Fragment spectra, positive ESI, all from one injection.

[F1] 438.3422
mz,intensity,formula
227.2003,100,C14H27O2+
89.0601,28,C4H9O2+
133.0859,21,C6H13O3+
239.1486,19,
85.1017,4,C6H13+
177.1120,3,
Assignment: C22H48NO7+; most likely C22H44O7 as [M+NH4]+. No structure assigned. Confidence 0.98. Eluted at 11.0 min.

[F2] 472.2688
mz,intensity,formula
91.0547,100,C7H7+
111.1171,40,C8H15+
199.1691,13,C12H23O2+
109.1015,10,C8H13+
95.0860,10,C7H11+
373.2737,9,
419.3531,9,
81.0705,9,C6H9+
123.1170,7,C9H15+
405.2983,6,
391.2836,6,
401.3419,6,
83.0862,6,C6H11+
127.1118,5,C8H15O+
345.2783,5,
121.1014,5,C9H13+
135.1168,5,C10H15+
107.0859,5,C8H11+
133.1013,4,C10H13+
391.3579,4,
93.0703,4,
97.1015,4,
119.0857,3,
147.1169,3,
355.2625,3,
131.0856,3,
145.1010,3,
Assignment: C27H38NO6+; most likely C27H34O6 as [M+NH4]+. No structure assigned. Class: Benzene and substituted derivatives. Confidence 0.91. Eluted at 11.0 min.
Structure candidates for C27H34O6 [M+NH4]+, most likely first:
- CC(C)C(=O)OCC(C)(C)C(OC(=O)c1ccccc1C(=O)OCc1ccccc1)C(C)C: 0.54
- CCC(OC(=O)c1ccccc1C(=O)OCc1ccccc1)C(C)C(C)(C)OC(=O)C(C)C: 0.03
- other: 0.43

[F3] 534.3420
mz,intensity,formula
237.1121,100,C13H17O4+
209.1172,82,C12H17O3+
517.3159,31,C30H45O7+ (loss of NH3)
461.2533,23,C26H37O7+ (loss of C4H11N)
293.1746,23,
153.0547,7,C8H9O3+
181.0494,7,C9H9O4+
265.1795,6,
227.2004,4,C14H27O2+
191.1065,4,C12H15O2+
207.1379,3,
219.1016,3,
Assignment: C30H48NO7+; most likely C30H44O7 as [M+NH4]+. No structure assigned. Confidence 0.93. Eluted at 11.0 min.

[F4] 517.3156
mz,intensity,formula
237.1120,100,C13H17O4+
209.1172,87,C12H17O3+
461.2541,15,C26H37O7+ (loss of C4H8)
293.1746,14,
153.0544,7,C8H9O3+
181.0495,7,C9H9O4+
191.1066,5,C12H15O2+
81.0705,5,C6H9+
219.1011,5,
95.0862,5,C7H11+
111.0444,4,C6H7O2+
121.1013,4,C9H13+
109.1017,4,
123.0804,3,
207.1377,3,
Assignment: Composition C30H45O7+; not identified further. Confidence 0.99. Eluted at 11.0 min.

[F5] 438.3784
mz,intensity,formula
227.2005,100,C14H27O2+
89.0603,50,
133.0860,38,
239.1489,28,C10H23O6+
85.1017,11,C6H13+
421.3532,9,C23H49O6+ (loss of NH3)
177.1124,7,
407.2248,6,
151.0963,3,
Assignment: C23H52NO6+; most likely C23H48O6 as [M+NH4]+. No structure assigned. Class: Organooxygen compounds. Confidence 0.93. Eluted at 11.1 min.
Structure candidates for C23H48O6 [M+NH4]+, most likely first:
- 2-[2-[2-[2-(2-tridecoxyethoxy)ethoxy]ethoxy]ethoxy]ethanol, CCCCCCCCCCCCCOCCOCCOCCOCCOCCO: 0.45
- other: 0.55

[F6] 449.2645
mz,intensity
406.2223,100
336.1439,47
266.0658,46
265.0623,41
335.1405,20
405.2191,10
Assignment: No confident match or formula. Eluted at 11.1 min.

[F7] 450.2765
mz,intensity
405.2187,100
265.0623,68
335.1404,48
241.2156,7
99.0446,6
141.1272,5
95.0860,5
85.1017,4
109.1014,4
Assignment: No annotation. Eluted at 11.2 min.

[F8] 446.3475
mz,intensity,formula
203.1277,100,C10H19O4+
125.0962,68,C8H13O+
97.1016,59,C7H13+
405.2186,56,
265.0620,54,
95.0860,48,C7H11+
273.2061,45,C15H29O4+
81.0704,43,C6H9+
107.0858,41,C8H11+
227.2007,39,C14H27O2+
335.1394,39,
121.1014,38,C9H13+
217.1429,38,
83.0860,35,C6H11+
135.1169,31,C10H15+
139.1118,30,C9H15O+
231.1591,28,C12H23O4+
141.0913,27,C8H13O2+
109.1016,26,C8H13+
153.0914,26,C9H13O2+
93.0704,26,C7H9+
135.0804,24,C9H11O+
347.2941,23,
259.1903,22,C14H27O4+
171.1382,22,C10H19O2+
177.1642,22,C13H21+
111.0805,21,C7H11O+
379.3188,21,
111.1169,20,C8H15+
157.1226,18,C9H17O2+
245.1744,18,C13H25O4+
123.1173,18,C9H15+
163.1483,17,C12H19+
185.1168,17,C10H17O3+
149.1323,16,C11H17+
189.1124,15,C9H17O4+
Assignment: C24H48NO6+; most likely C24H44O6 as [M+NH4]+. No structure assigned. Class: Fatty Acyls. Confidence 0.95. Eluted at 11.2 min.
Structure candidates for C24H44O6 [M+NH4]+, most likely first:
- O=C(O)CCCCCCCCCCCCCOC(=O)CCCCCCCCC(=O)O (in silico): 0.12
- other: 0.88

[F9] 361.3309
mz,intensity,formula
85.1018,100,C6H13+
111.1171,29,C8H15+
103.0758,19,C5H11O2+
97.1016,19,C7H13+
83.0862,16,C6H11+
125.1327,10,C9H17+
87.0809,5,C5H11O+
99.1173,4,C7H15+
117.0548,4,C5H9O3+
95.0861,4,
329.2473,4,
81.0705,3,
179.1281,3,
Assignment: C21H45O4+; most likely C21H44O4 as [M+H]+. No structure assigned. Confidence 0.88. Eluted at 11.3 min.

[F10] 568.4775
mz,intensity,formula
89.0603,100,
85.1018,88,C6H13+
133.0859,52,
111.1172,31,C8H15+
87.0445,26,C4H7O2+
227.2010,24,C14H27O2+
95.0858,22,C7H11+
109.1014,22,C8H13+
97.1014,21,C7H13+
83.0861,20,C6H11+
283.1749,20,
81.0708,16,C6H9+
103.0762,16,C5H11O2+
121.1019,13,C9H13+
147.1020,12,C7H15O3+
177.1125,10,
131.1073,10,C7H15O2+
443.3338,10,
123.1175,9,C9H15+
125.1329,9,C9H17+
113.1328,9,C8H17+
107.0864,9,C8H11+
99.1174,8,C7H15+
133.1013,8,C10H13+
137.1330,8,C10H17+
111.0808,8,C7H11O+
149.1337,8,C11H17+
110.0720,8,
551.4464,8,
285.2767,7,
147.1173,7,C11H15+
135.1175,7,C10H15+
131.0710,7,C6H11O3+
85.0657,7,C5H9O+
101.0604,7,C5H9O2+
93.0707,7,C7H9+
Assignment: C30H66NO8+; most likely C30H62O8 as [M+NH4]+. No structure assigned. Confidence 0.97. Eluted at 11.4 min.
Structure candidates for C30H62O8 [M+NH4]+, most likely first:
- CCCCCCCCCCCCOCC(C)OCC(C)OCC(C)OCC(C)OCCOCCOCCO: 0.17
- CCCCCCCCCCCCCOCC(C)OCC(C)OCC(C)OCCOCCOCCOCCO: 0.06
- CCCCCCCCCCCCCCOCC(C)OCC(C)OCCOCCOCCOCCOCCO: 0.03
- other: 0.74

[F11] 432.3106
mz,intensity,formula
414.3005,100,C26H40NO3+ (loss of H2O)
432.3109,54,precursor
396.2896,32,
109.1016,30,C8H13+
149.1324,27,C11H17+
95.0861,21,C7H11+
121.1015,19,C9H13+
107.0858,17,C8H11+
151.1116,16,C10H15O+
81.0706,15,C6H9+
147.0806,15,C10H11O+
99.0808,13,C6H11O+
119.0858,12,C9H11+
133.1016,12,C10H13+
93.0703,12,C7H9+
135.1167,12,C10H15+
95.0497,11,C6H7O+
179.1430,11,C12H19O+
351.2892,11,
113.0601,10,C6H9O2+
98.0969,10,C6H12N+
192.1383,10,C12H18NO+
149.0963,10,C10H13O+
123.1171,9,C9H15+
147.1171,9,C11H15+
291.2319,9,C19H31O2+
161.1325,9,C12H17+
163.1120,8,C11H15O+
189.1641,8,C14H21+
145.1013,8,C11H13+
163.1485,7,C12H19+
83.0862,7,C6H11+
111.0806,7,C7H11O+
173.1330,7,C13H17+
137.0963,7,C9H13O+
319.2638,7,C21H35O2+
Assignment: Composition C26H42NO4+; not identified further. Confidence 1.00. Eluted at 11.4 min.

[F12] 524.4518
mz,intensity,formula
85.1017,100,C6H13+
89.0603,80,
133.0860,41,
103.0757,30,C5H11O2+
239.1492,28,C10H23O6+
111.1172,27,C8H15+
97.1017,22,C7H13+
83.0861,19,C6H11+
147.1016,17,C7H15O3+
507.4257,14,C28H59O7+ (loss of NH3)
227.2015,14,C14H27O2+
125.1325,12,C9H17+
87.0444,11,C4H7O2+
191.1277,11,C9H19O4+
109.1015,9,C8H13+
95.0862,9,C7H11+
131.1069,8,C7H15O2+
399.3088,8,
99.1173,7,C7H15+
113.1327,7,C8H17+
285.2798,6,C18H37O2+
81.0705,6,C6H9+
205.1439,6,C10H21O4+
87.0810,5,C5H11O+
315.2896,5,
101.0601,5,C5H9O2+
267.1796,5,
161.1176,5,C8H17O3+
117.0912,4,C6H13O2+
121.1013,4,C9H13+
149.1332,4,
135.1167,4,
145.1223,4,
127.1483,4,
457.3712,4,
447.3474,4,
Assignment: C28H62NO7+; most likely C28H58O7 as [M+NH4]+. No structure assigned. Class: Organooxygen compounds. Confidence 0.94. Eluted at 11.4 min.
Structure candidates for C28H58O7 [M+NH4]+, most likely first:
- CCCCCCCCCCCCCCCCOCCOCCOCCOCCOCCOCCO: 0.11
- CCCCCCCCCCCCCCCOCC(C)OCCOCCOCCOCCOCCO (in silico): 0.03
- other: 0.86

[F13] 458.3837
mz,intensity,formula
377.3052,100,C24H41O3+ (loss of C2H11NO2)
95.0860,71,C7H11+
359.2941,62,
81.0705,52,C6H9+
109.1015,45,C8H13+
391.3199,39,
121.1013,35,C9H13+
409.3309,34,
123.1171,33,C9H15+
135.1169,29,C10H15+
97.1016,28,C7H13+
83.0862,24,C6H11+
107.0859,22,C8H11+
93.0704,20,C7H9+
149.1327,19,C11H17+
137.1324,19,C10H17+
373.3085,18,
147.1168,17,C11H15+
363.3246,15,
133.1009,15,C10H13+
175.1482,14,C13H19+
161.1326,14,C12H17+
119.0860,13,C9H11+
331.2978,13,
151.1479,12,C11H19+
79.0549,12,C6H7+
85.0653,11,C5H9O+
145.1010,11,C11H13+
163.1477,11,C12H19+
349.3094,11,
341.2837,11,
111.1173,11,C8H15+
105.0703,10,C8H9+
151.1121,9,C10H15O+
313.2892,9,C23H37+
201.1481,8,C11H21O3+
Assignment: C26H52NO5+; most likely C26H48O5 as [M+NH4]+. No structure assigned. Confidence 0.99. Eluted at 11.4 min.

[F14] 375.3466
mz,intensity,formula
85.1018,100,C6H13+
111.1172,18,C8H15+
83.0861,17,C6H11+
97.1016,16,C7H13+
125.1325,11,C9H17+
95.0862,7,C7H11+
81.0705,5,C6H9+
109.1017,5,C8H13+
117.0913,4,C6H13O2+
99.1173,4,C7H15+
123.1173,4,
103.0762,3,
Assignment: Composition C22H47O4+; not identified further. Confidence 0.94. Eluted at 11.5 min.

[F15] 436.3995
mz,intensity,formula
85.1017,100,C6H13+
103.0758,33,C5H11O2+
111.1172,29,C8H15+
419.3731,27,C24H51O5+ (loss of NH3)
97.1016,20,C7H13+
125.1326,14,C9H17+
83.0861,14,C6H11+
99.1173,9,C7H15+
161.1171,8,C8H17O3+
117.0914,8,C6H13O2+
113.1327,7,C8H17+
285.2791,7,
237.1694,6,C11H25O5+
227.2010,5,C14H27O2+
241.2519,4,
87.0809,4,C5H11O+
127.1484,4,
89.0603,3,
183.2112,3,
Assignment: C24H54NO5+; most likely C24H50O5 as [M+NH4]+. No structure assigned. Class: Organooxygen compounds. Confidence 0.98. Eluted at 11.5 min.

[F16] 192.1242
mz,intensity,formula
192.1243,100,precursor
151.0978,57,C7H11N4+ (loss of C2H3N)
110.0717,42,C5H8N3+ (loss of C4H6N2)
175.0979,37,C9H11N4+ (loss of NH3)
112.0873,31,C5H10N3+ (loss of C4H4N2)
109.0765,27,C6H9N2+ (loss of C3H5N3)
149.0821,26,C7H9N4+ (loss of C2H5N)
150.1026,26,C8H12N3+ (loss of CH2N2)
111.0795,26,
152.1056,18,C7H12N4+•
124.0872,18,C6H10N3+ (loss of C3H4N2)
134.0715,17,C7H8N3+ (loss of C2H6N2)
122.0714,11,C6H8N3+ (loss of C3H6N2)
83.0611,11,C4H7N2+
165.1135,11,C8H13N4+ (loss of HCN)
136.0871,10,C7H10N3+ (loss of C2H4N2)
108.0561,10,C5H6N3+ (loss of C4H8N2)
138.1027,10,C7H12N3+ (loss of C2H2N2)
95.0610,10,C5H7N2+ (loss of C4H7N3)
128.0197,10,
98.0717,8,C4H8N3+ (loss of C5H6N2)
81.0453,8,C4H5N2+
107.0609,8,C6H7N2+ (loss of C3H7N3)
97.0765,7,C5H9N2+ (loss of C4H5N3)
125.0824,7,C5H9N4+ (loss of C4H5N)
150.0895,7,C7H10N4+•
135.0664,7,C6H7N4+ (loss of C3H7N)
148.0867,6,C8H10N3+ (loss of CH4N2)
111.0913,6,C6H11N2+ (loss of C3H3N3)
84.0563,5,C3H6N3+
137.0826,5,C6H9N4+ (loss of C3H5N)
82.0656,5,C5H8N+
163.0977,5,C8H11N4+ (loss of CH3N)
123.0916,4,C7H11N2+ (loss of C2H3N3)
135.0791,4,
85.0764,4,C4H9N2+
Assignment: Composition C9H14N5+; not identified further. Confidence 0.96. Eluted at 11.6 min.

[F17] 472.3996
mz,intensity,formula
95.0860,100,C7H11+
391.3210,79,C25H43O3+ (loss of C2H11NO2)
373.3100,70,
109.1015,66,C8H13+
81.0705,66,C6H9+
121.1014,46,C9H13+
83.0861,41,C6H11+
123.1169,39,C9H15+
97.1016,35,C7H13+
135.1165,34,C10H15+
107.0859,29,C8H11+
405.3362,28,
423.3452,26,
293.2131,20,
91.0546,20,C7H7+
137.1325,19,C10H17+
133.1015,19,C10H13+
149.1329,19,C11H17+
111.1173,19,C8H15+
175.1485,18,C13H19+
119.0859,18,C9H11+
387.3254,17,
93.0703,17,C7H9+
275.2010,16,
79.0550,15,C6H7+
147.1171,15,C11H15+
145.1015,14,C11H13+
85.0654,14,C5H9O+
151.1483,14,C11H19+
247.2059,14,C17H27O+
153.1277,13,C10H17O+
325.2368,13,
111.0809,12,C7H11O+
163.1477,12,C12H19+
161.1326,12,C12H17+
173.1328,11,C13H17+
Assignment: C27H54NO5+; most likely C27H50O5 as [M+NH4]+. No structure assigned. Confidence 0.97. Eluted at 11.6 min.

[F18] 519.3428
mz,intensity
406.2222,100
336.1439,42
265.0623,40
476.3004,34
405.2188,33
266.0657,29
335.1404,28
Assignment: Not annotated. Eluted at 11.8 min.

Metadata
Source given for the study: environmental samples
MS platform: Q Exactive
Study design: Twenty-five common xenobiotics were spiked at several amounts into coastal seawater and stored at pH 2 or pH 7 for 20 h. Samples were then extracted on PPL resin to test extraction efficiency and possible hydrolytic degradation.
Sample metadata: setting: coastal seawater pier; dose: 10 ng; material: seawater extracted on PPL resin; storage ph: 2; time: 20 h; treatment: xenobiotic mix spike
Study: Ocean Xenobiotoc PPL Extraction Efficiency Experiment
